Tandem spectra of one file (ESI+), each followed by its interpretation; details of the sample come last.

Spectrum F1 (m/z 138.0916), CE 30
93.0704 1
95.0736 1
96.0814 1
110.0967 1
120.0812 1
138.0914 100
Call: Composition C8H12NO+; not identified further. Estimated probability 1.00. Retention 285 s.
Peak formulas, by exact mass: 138.0914 precursor | 120.0812 C8H10N+ (loss of H2O) | 110.0967 C7H12N+ (loss of CO) | 96.0814 C6H10N+ (loss of C2H2O) | 93.0704 C7H9+ (loss of CH3NO)

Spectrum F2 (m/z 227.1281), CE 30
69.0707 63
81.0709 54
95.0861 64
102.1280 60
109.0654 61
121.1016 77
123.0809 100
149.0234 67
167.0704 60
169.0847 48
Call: Composition C12H19O4+; not identified further. Estimated probability 0.94. Retention 287 s.
Peak formulas, by exact mass: 167.0704 C9H11O3+ (loss of C3H8O) | 123.0809 C8H11O+ | 121.1016 C9H13+ | 109.0654 C7H9O+ | 95.0861 C7H11+ | 81.0709 C6H9+ | 69.0707 C5H9+

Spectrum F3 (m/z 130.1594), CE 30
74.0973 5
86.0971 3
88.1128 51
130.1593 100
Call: Composition C8H20N+; not identified further. Class: Organonitrogen compounds. Estimated probability 1.00. Retention 293 s.
Peak formulas, by exact mass: 130.1593 precursor | 88.1128 C5H14N+ (loss of C3H6) | 86.0971 C5H12N+ (loss of C3H8) | 74.0973 C4H12N+ (loss of C4H8)

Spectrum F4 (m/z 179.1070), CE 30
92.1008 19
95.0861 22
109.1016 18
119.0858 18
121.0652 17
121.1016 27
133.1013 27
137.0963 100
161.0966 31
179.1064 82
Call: Composition C11H15O2+; not identified further. Estimated probability 1.00. Retention 278 s.
Peak formulas, by exact mass: 179.1064 precursor | 161.0966 C11H13O+ (loss of H2O) | 137.0963 C9H13O+ (loss of C2H2O) | 133.1013 C10H13+ (loss of CH2O2) | 121.1016 C9H13+ (loss of C2H2O2) | 121.0652 C8H9O+ (loss of C3H6O) | 119.0858 C9H11+ (loss of C2H4O2) | 109.1016 C8H13+ (loss of C3H2O2) | 95.0861 C7H11+ (loss of C4H4O2)

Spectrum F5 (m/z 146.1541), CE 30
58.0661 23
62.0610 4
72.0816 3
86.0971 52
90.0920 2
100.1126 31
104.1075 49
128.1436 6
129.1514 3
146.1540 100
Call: Composition C8H20NO+; not identified further. Estimated probability 1.00. Retention 290 s.
Peak formulas, by exact mass: 146.1540 precursor | 128.1436 C8H18N+ (loss of H2O) | 104.1075 C5H14NO+ (loss of C3H6) | 100.1126 C6H14N+ (loss of C2H6O) | 90.0920 C4H12NO+ (loss of C4H8) | 86.0971 C5H12N+ (loss of C3H8O) | 72.0816 C4H10N+ (loss of C4H10O) | 62.0610 C2H8NO+ (loss of C6H12) | 58.0661 C3H8N+ (loss of C5H12O)

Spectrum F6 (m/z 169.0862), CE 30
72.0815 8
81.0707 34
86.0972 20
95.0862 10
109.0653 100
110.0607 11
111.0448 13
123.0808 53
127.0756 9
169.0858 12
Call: The ion is best explained as C9H13O3+. May be an in-source fragment of F2. Retention 284 s.
Peak formulas, by exact mass: 169.0858 precursor | 127.0756 C7H11O2+ (loss of C2H2O) | 123.0808 C8H11O+ (loss of CH2O2) | 111.0448 C6H7O2+ (loss of C3H6O) | 109.0653 C7H9O+ (loss of C2H4O2) | 95.0862 C7H11+ (loss of C2H2O3) | 81.0707 C6H9+ (loss of C3H4O3)

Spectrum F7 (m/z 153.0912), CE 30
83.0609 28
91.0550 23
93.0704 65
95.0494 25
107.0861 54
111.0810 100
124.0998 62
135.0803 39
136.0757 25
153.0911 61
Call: Composition C9H13O2+; not identified further. Estimated probability 1.00. Retention 296 s.
Peak formulas, by exact mass: 153.0911 precursor | 135.0803 C9H11O+ (loss of H2O) | 111.0810 C7H11O+ (loss of C2H2O) | 107.0861 C8H11+ (loss of CH2O2) | 95.0494 C6H7O+ (loss of C3H6O) | 93.0704 C7H9+ (loss of C2H4O2) | 91.0550 C7H7+ (loss of C2H6O2)

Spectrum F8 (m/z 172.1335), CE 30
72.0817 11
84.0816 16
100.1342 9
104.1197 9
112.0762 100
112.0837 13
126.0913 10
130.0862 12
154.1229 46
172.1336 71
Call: Likely formula C9H17NO2 ([M+H]+, ion C9H18NO2+). Estimated probability 0.92. Retention 279 s.
Peak formulas, by exact mass: 172.1336 precursor | 154.1229 C9H16NO+ (loss of H2O) | 130.0862 C6H12NO2+ (loss of C3H6) | 126.0913 C7H12NO+ (loss of C2H6O) | 112.0762 C6H10NO+ (loss of C3H8O) | 84.0816 C5H10N+ (loss of C4H8O2) | 72.0817 C4H10N+

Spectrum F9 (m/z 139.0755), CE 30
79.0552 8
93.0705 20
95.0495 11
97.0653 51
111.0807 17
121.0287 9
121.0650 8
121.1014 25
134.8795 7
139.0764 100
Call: Composition C8H11O2+; not identified further. Estimated probability 1.00. Retention 297 s.
Structure candidates for C8H10O2 [M+H]+, most likely first: 2-Acetyl-3,5-dimethylfuran, CC(=O)c1oc(C)cc1C (0.05) | 3-Acetyl-2,5-dimethylfuran, CC(=O)c1cc(C)oc1C (0.05) | 1-(4,5-dimethylfuran-2-yl)ethanone, CC(=O)c1cc(C)c(C)o1 (0.04) | [(E)-hex-2-en-4-ynyl] acetate, CC#CC=CCOC(C)=O (0.03) | none of these (0.83)
Peak formulas, by exact mass: 139.0764 precursor | 121.0650 C8H9O+ (loss of H2O) | 111.0807 C7H11O+ (loss of CO) | 97.0653 C6H9O+ (loss of C2H2O) | 95.0495 C6H7O+ (loss of C2H4O) | 93.0705 C7H9+ (loss of CH2O2) | 79.0552 C6H7+ (loss of C2H4O2)

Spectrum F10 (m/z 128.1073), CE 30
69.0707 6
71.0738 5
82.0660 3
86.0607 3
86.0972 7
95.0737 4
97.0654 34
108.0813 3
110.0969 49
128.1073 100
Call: Composition C7H14NO+; not identified further. Estimated probability 1.00. Retention 295 s.
Peak formulas, by exact mass: 128.1073 precursor | 110.0969 C7H12N+ (loss of H2O) | 97.0654 C6H9O+ (loss of CH5N) | 86.0972 C5H12N+ (loss of C2H2O) | 86.0607 C4H8NO+ (loss of C3H6) | 82.0660 C5H8N+ (loss of C2H6O) | 69.0707 C5H9+ (loss of C2H5NO)

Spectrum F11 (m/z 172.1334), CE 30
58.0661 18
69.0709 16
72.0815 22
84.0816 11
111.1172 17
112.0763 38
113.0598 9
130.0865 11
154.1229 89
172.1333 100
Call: Composition C9H18NO2+; not identified further. Estimated probability 0.99. Retention 298 s.
Peak formulas, by exact mass: 172.1333 precursor | 154.1229 C9H16NO+ (loss of H2O) | 130.0865 C6H12NO2+ (loss of C3H6) | 113.0598 C6H9O2+ (loss of C3H9N) | 112.0763 C6H10NO+ (loss of C3H8O) | 111.1172 C8H15+ (loss of CH3NO2) | 84.0816 C5H10N+ (loss of C4H8O2) | 72.0815 C4H10N+ | 69.0709 C5H9+ | 58.0661 C3H8N+

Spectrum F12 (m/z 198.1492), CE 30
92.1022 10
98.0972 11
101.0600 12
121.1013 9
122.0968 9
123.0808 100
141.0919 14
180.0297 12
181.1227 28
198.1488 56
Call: Composition C11H20NO2+; not identified further. Estimated probability 1.00. Retention 287 s.
Peak formulas, by exact mass: 198.1488 precursor | 181.1227 C11H17O2+ (loss of NH3) | 141.0919 C8H13O2+ (loss of C3H7N) | 123.0808 C8H11O+ (loss of C3H9NO) | 122.0968 C8H12N+ (loss of C3H8O2) | 121.1013 C9H13+ (loss of C2H7NO2) | 101.0600 C5H9O2+ (loss of C6H11N) | 98.0972 C6H12N+

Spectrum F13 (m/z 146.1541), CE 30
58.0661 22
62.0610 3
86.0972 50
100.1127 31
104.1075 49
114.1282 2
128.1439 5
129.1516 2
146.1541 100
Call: Likely formula C8H19NO ([M+H]+, ion C8H20NO+). Estimated probability 0.90. Retention 281 s.
Structure candidates for C8H19NO [M+H]+, most likely first: N-ethyl-N-propylpropan-1-amine oxide, CCC[N+]([O-])(CC)CCC (0.31) | CCCC[N+](C)([O-])CCC (in silico) (0.06) | none of these (0.63)
Peak formulas, by exact mass: 146.1541 precursor | 128.1439 C8H18N+ (loss of H2O) | 114.1282 C7H16N+ (loss of CH4O) | 104.1075 C5H14NO+ (loss of C3H6) | 100.1127 C6H14N+ (loss of C2H6O) | 86.0972 C5H12N+ (loss of C3H8O) | 62.0610 C2H8NO+ (loss of C6H12) | 58.0661 C3H8N+ (loss of C5H12O)

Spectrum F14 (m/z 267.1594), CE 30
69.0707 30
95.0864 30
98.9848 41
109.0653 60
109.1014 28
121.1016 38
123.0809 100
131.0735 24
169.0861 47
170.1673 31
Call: Composition C15H23O4+; not identified further. Estimated probability 1.00. Retention 279 s.
Peak formulas, by exact mass: 169.0861 C9H13O3+ (loss of C6H10O) | 123.0809 C8H11O+ | 121.1016 C9H13+ | 109.1014 C8H13+ | 109.0653 C7H9O+ | 95.0864 C7H11+ | 69.0707 C5H9+

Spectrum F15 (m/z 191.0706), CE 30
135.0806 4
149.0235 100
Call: Composition C11H11O3+; not identified further. Estimated probability 0.96. Retention 287 s.
Structure candidates for C11H12O4 [M+H-H2O]+, most likely first: 2-propoxycarbonylbenzoic acid, CCCOC(=O)c1ccccc1C(=O)O (0.18) | none of these (0.82)
Peak formulas, by exact mass: 149.0235 C8H5O3+ (loss of C3H6) | 135.0806 C9H11O+ (loss of C2O2)

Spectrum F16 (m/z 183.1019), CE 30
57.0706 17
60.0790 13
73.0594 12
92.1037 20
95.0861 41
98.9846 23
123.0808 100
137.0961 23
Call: Composition C10H15O3+; not identified further. Estimated probability 0.98. Retention 294 s.
Structure candidates for C10H14O3 [M+H]+, most likely first: methyl 2,6-dimethyl-4-oxocyclohex-2-ene-1-carboxylate, COC(=O)C1C(C)=CC(=O)CC1C (0.17) | methyl 2-(3,4-dimethyl-2-oxocyclopent-3-en-1-yl)acetate, COC(=O)CC1CC(C)=C(C)C1=O (0.07) | methyl 2-oxo-3-[(Z)-prop-1-enyl]cyclopentane-1-carboxylate, CC=CC1CCC(C(=O)OC)C1=O (0.05) | none of these (0.71)
Peak formulas, by exact mass: 137.0961 C9H13O+ (loss of CH2O2) | 123.0808 C8H11O+ (loss of C2H4O2) | 95.0861 C7H11+ (loss of C3H4O3) | 57.0706 C4H9+

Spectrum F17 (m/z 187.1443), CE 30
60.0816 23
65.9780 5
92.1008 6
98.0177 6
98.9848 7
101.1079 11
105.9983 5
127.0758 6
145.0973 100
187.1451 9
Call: Composition C9H19N2O2+; not identified further. Another ion of the same compound would help confirm this. Estimated probability 0.94. Retention 300 s.
Peak formulas, by exact mass: 187.1451 precursor | 145.0973 C6H13N2O2+ (loss of C3H6) | 127.0758 C7H11O2+ (loss of C2H8N2) | 101.1079 C5H13N2+ (loss of C4H6O2) | 60.0816 C3H10N+

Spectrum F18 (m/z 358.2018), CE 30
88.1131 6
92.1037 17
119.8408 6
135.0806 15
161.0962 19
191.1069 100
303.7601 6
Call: [M+NH4]+ of C21H24O4: Bisphenol A diglycidyl ether, CC(C)(c1ccc(OCC2CO2)cc1)c1ccc(OCC2CO2)cc1. Estimated probability 0.94. Retention 282 s.
Structure candidates for C21H24O4 [M+NH4]+, most likely first: Bisphenol A diglycidyl ether, CC(C)(c1ccc(OCC2CO2)cc1)c1ccc(OCC2CO2)cc1 (0.94) | none of these (0.06)
Peak formulas, by exact mass: 191.1069 C12H15O2+ | 161.0962 C11H13O+ | 135.0806 C9H11O+

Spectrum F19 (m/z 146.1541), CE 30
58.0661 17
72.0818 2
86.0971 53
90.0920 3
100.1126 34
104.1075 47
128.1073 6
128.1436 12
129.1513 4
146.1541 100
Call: Likely formula C8H19NO ([M+H]+, ion C8H20NO+). Estimated probability 0.90. Retention 299 s.
Structure candidates for C8H19NO [M+H]+, most likely first: N-ethyl-N-propylpropan-1-amine oxide, CCC[N+]([O-])(CC)CCC (0.31) | CCCC[N+](C)([O-])CCC (in silico) (0.06) | none of these (0.63)
Peak formulas, by exact mass: 146.1541 precursor | 128.1436 C8H18N+ (loss of H2O) | 104.1075 C5H14NO+ (loss of C3H6) | 100.1126 C6H14N+ (loss of C2H6O) | 90.0920 C4H12NO+ (loss of C4H8) | 86.0971 C5H12N+ (loss of C3H8O) | 72.0818 C4H10N+ (loss of C4H10O) | 58.0661 C3H8N+ (loss of C5H12O)

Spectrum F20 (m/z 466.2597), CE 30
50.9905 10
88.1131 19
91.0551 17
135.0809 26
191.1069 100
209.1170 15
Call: Likely formula C28H32O5 ([M+NH4]+, ion C28H36NO5+). Estimated probability 0.92. Retention 280 s.
Structure candidates for C28H32O5 [M+NH4]+, most likely first: CC(C)(c1ccc(OCC(O)COCc2ccccc2)cc1)c1ccc(OCC2CO2)cc1 (in silico) (0.19) | none of these (0.81)
Peak formulas, by exact mass: 191.1069 C12H15O2+ | 135.0809 C9H11O+ | 91.0551 C7H7+

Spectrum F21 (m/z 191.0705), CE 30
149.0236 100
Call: Composition C11H11O3+; not identified further. Estimated probability 0.92. Retention 295 s.
Peak formulas, by exact mass: 149.0236 C8H5O3+ (loss of C3H6)

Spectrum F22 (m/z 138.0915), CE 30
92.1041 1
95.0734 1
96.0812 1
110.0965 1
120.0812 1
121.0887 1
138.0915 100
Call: Composition C8H12NO+; not identified further. Estimated probability 0.99. Retention 294 s.
Peak formulas, by exact mass: 138.0915 precursor | 121.0887 C8H11N+• | 120.0812 C8H10N+ (loss of H2O) | 110.0965 C7H12N+ (loss of CO) | 96.0812 C6H10N+ (loss of C2H2O)

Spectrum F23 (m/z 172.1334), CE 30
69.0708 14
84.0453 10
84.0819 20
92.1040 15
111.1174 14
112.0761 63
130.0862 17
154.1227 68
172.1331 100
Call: Likely formula C9H17NO2 ([M+H]+, ion C9H18NO2+). Estimated probability 0.93. Retention 289 s.
Peak formulas, by exact mass: 172.1331 precursor | 154.1227 C9H16NO+ (loss of H2O) | 130.0862 C6H12NO2+ (loss of C3H6) | 112.0761 C6H10NO+ (loss of C3H8O) | 111.1174 C8H15+ (loss of CH3NO2) | 84.0819 C5H10N+ (loss of C4H8O2) | 84.0453 C4H6NO+ (loss of C5H12O) | 69.0708 C5H9+

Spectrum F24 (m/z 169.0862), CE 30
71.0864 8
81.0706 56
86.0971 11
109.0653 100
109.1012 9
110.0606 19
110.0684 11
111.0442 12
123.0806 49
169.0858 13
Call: Level 4: C9H12O3 | [M+H]+. Retention 295 s.
Peak formulas, by exact mass: 169.0858 precursor | 123.0806 C8H11O+ (loss of CH2O2) | 111.0442 C6H7O2+ (loss of C3H6O) | 109.0653 C7H9O+ (loss of C2H4O2) | 81.0706 C6H9+ (loss of C3H4O3) | 71.0864 C5H11+ (loss of C4H2O3)

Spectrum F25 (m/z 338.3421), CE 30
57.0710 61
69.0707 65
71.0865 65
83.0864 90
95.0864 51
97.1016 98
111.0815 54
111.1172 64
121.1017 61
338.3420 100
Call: Tentative: FA 22:1 amide (C22H43NO, [M+H]+). Double-bond position and branching are not determined. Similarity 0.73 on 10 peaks. Retention 284 s.
Peak formulas, by exact mass: 338.3420 precursor | 121.1017 C9H13+ | 111.1172 C8H15+ | 111.0815 C7H11O+ | 97.1016 C7H13+ | 95.0864 C7H11+ | 83.0864 C6H11+ | 71.0865 C5H11+ | 69.0707 C5H9+ | 57.0710 C4H9+

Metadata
Source: Homo sapiens
MS platform: Thermo Q Exactive Orbitrap
Sample: extract: methanol; material: melanoma cells; method: positive ion mode, C18 reversed phase; strain: A375; chromatography: Reversed phase; Phenomenex Kinetex C18 (30 x 2.1mm,1.7 um)
Project: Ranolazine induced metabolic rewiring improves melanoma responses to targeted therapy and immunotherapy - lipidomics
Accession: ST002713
